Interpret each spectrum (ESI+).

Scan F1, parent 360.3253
strong (>30%): 105.0699 [C8H9+] 122.0963 [C8H12N+] 360.3255 [C24H42NO+ precursor]
medium (5-30%): 57.0703 [C4H9+] 71.0857 [C5H11+]
Result: C24H42NO+; most likely C24H41NO as [M+H]+. No structure assigned. Class: Fatty Acyls. Estimated probability 0.99. It comes off at 8.8 min.
Structure candidates for C24H41NO [M+H]+, most likely first: C16 0 N-Acyl 2-phenylethylamine, CCCCCCCCCCCCCCCC(=O)NCCc1ccccc1: 30%; none of these: 70%

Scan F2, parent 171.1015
strong (>30%): 55.0547 [C4H7+ loss of C5H8O3] 83.0857 [C6H11+ loss of C3H4O3] 97.1012 [C7H13+ loss of C2H2O3]
medium (5-30%): 55.0183 [C3H3O+ loss of C6H12O2] 67.0546 [C5H7+ loss of C4H8O3] 69.0701 [C5H9+ loss of C4H6O3] 72.0447 79.0545 [C6H7+ loss of C3H8O3] 81.0700 [C6H9+ loss of C3H6O3] 89.0708 93.0699 [C7H9+ loss of C2H6O3] 100.1121 107.0855 [C8H11+ loss of CH2O2 + H2O] 125.0959 [C8H13O+ loss of CH2O2]
Result: Composition C9H15O3+; not identified further. Class: Lactones. Estimated probability 1.00. It comes off at 8.9 min.

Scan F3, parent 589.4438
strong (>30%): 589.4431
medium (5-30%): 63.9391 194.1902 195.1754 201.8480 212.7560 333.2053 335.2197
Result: Unknown. It comes off at 9.1 min.

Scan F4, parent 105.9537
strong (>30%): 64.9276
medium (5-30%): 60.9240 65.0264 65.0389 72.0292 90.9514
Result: No confident match or formula. It comes off at 9.2 min.

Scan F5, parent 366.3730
strong (>30%): 88.1121 [C5H14N+] 366.3728 [C24H48NO+ precursor]
medium (5-30%): 57.0702 [C4H9+] 69.0701 [C5H9+] 71.0859 [C5H11+] 83.0856 [C6H11+] 97.1012 [C7H13+] 170.1538 [C10H20NO+ loss of C14H28]
weak (<5%): 102.1283 [C6H16N+] 107.0853 [C8H11+] 156.1392 [C9H18NO+] 184.1679 206.7836 226.2079
Result: C24H48NO+; most likely C24H47NO as [M+H]+. No structure assigned. Class: Fatty Acyls. Estimated probability 0.91. It comes off at 9.2 min.
Structure candidates for C24H47NO [M+H]+, most likely first: amylamine-C19:1, CCCCCCCCC=CCCCCCCCCC(=O)NCCCCC: 28%; none of these: 72%

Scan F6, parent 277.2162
strong (>30%): 93.0700 [C7H9+ loss of C11H20O2] 277.2164 [C18H29O2+ precursor]
medium (5-30%): 67.0546 [C5H7+] 79.0544 [C6H7+ loss of C12H22O2] 81.0700 [C6H9+ loss of C12H20O2] 95.0854 [C7H11+ loss of C11H18O2] 107.0854 [C8H11+ loss of C10H18O2] 109.1011 [C8H13+ loss of C10H16O2] 119.0855 [C9H11+ loss of C9H18O2] 121.1013 [C9H13+ loss of C9H16O2] 133.1013 [C10H13+ loss of C8H16O2] 135.1168 [C10H15+ loss of C8H14O2] 149.1326 [C11H17+ loss of C7H12O2] 161.1332 [C12H17+ loss of C6H12O2]
Result: [M+H-H2O]+ of FA 18:3;O, C18H30O3; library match, given at the level the spectrum supports. (fatty acid). It comes off at 9.3 min.

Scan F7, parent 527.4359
strong (>30%): 144.0808 [C10H10N+] 527.4357 [C37H55N2+ precursor]
medium (5-30%): 96.0807 [C6H10N+] 108.0807 [C7H10N+] 384.3624 [C27H46N+ loss of C10H9N]
weak (<5%): 251.1541 [C17H19N2+]
Result: Composition C37H55N2+; not identified further. Class: Steroids and steroid derivatives. Estimated probability 0.98. It comes off at 9.4 min.

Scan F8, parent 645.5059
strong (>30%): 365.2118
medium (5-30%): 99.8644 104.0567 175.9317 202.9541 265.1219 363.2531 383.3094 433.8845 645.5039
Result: Unassigned. It comes off at 9.4 min.

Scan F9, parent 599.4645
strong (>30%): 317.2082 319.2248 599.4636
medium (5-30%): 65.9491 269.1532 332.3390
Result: No confident match or formula. It comes off at 9.7 min.

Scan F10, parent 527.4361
strong (>30%): 527.4349 [C37H55N2+ precursor]
medium (5-30%): 108.0805 [C7H10N+] 144.0809 [C10H10N+] 384.3625 [C27H46N+ loss of C10H9N]
weak (<5%): 125.1328 [C9H17+] 176.0943 178.8875 193.9155 197.8369 198.7921 266.2451
Result: Composition C37H55N2+; not identified further. Class: Steroids and steroid derivatives. Estimated probability 0.98. It comes off at 9.8 min.

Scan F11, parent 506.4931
strong (>30%): 250.2530 [C17H32N+]
medium (5-30%): 82.0653 [C5H8N+] 238.2532 [C16H32N+] 264.2681 [C18H34N+] 268.2637 [C17H34NO+]
weak (<5%): 362.8690 409.0509
Result: Composition C33H64NO2+; not identified further. Class: Sphingolipids. Estimated probability 1.00. It comes off at 10.3 min.

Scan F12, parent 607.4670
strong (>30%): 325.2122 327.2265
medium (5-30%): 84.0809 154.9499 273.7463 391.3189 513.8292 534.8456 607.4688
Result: Unknown. It comes off at 10.8 min.

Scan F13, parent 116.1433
strong (>30%): 74.0967 [C4H12N+ loss of C3H6] 116.1434 [C7H18N+ precursor]
Result: C7H18N+; most likely C7H17N as [M+H]+. No structure assigned. Class: Organonitrogen compounds. Estimated probability 0.96. It comes off at 11.8 min.

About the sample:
Source given for the study: environmental samples
Mass spectrometer: Q Exactive
Preparation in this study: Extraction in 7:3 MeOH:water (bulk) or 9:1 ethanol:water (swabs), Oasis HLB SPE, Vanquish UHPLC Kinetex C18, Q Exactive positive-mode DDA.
This injection: method: C18 reversed-phase, positive mode, Q Exactive DDA
Data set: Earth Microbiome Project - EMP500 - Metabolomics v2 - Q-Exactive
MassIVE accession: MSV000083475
